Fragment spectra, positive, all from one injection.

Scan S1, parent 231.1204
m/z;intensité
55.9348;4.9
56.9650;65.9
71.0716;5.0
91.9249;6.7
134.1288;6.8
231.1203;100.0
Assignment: Unassigned. tR 4.3 min.

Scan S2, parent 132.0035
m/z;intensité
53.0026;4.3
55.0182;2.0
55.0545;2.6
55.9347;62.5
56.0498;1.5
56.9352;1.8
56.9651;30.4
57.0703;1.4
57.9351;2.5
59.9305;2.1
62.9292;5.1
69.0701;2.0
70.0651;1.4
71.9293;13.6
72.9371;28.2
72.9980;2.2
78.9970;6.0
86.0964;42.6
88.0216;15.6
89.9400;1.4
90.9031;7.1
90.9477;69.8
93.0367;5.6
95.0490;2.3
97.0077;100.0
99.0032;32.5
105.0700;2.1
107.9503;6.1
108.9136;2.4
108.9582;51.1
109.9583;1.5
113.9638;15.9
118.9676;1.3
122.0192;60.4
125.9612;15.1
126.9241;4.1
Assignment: Unassigned. tR 4.3 min.

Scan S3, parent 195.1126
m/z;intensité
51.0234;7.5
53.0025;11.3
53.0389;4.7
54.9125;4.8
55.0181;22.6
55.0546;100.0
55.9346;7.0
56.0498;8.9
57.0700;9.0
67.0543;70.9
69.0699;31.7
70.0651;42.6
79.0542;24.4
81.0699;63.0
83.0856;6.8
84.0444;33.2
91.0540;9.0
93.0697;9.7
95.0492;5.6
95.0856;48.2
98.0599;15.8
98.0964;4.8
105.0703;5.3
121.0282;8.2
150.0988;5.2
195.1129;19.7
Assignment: The ion is C10H15N2O2+. (p = 0.99). tR 4.2 min.
Structure candidates for C10H14N2O2 [M+H]+, most likely first: 1,8-diisocyanatooct-1-ene, O=C=NC=CCCCCCCN=C=O: 0.07; 1,3-bis(isocyanatomethyl)cyclohexane, O=C=NCC1CCCC(CN=C=O)C1: 0.05; something else: 0.88

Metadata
Species: Homo sapiens
Acquired on: Q Exactive
Run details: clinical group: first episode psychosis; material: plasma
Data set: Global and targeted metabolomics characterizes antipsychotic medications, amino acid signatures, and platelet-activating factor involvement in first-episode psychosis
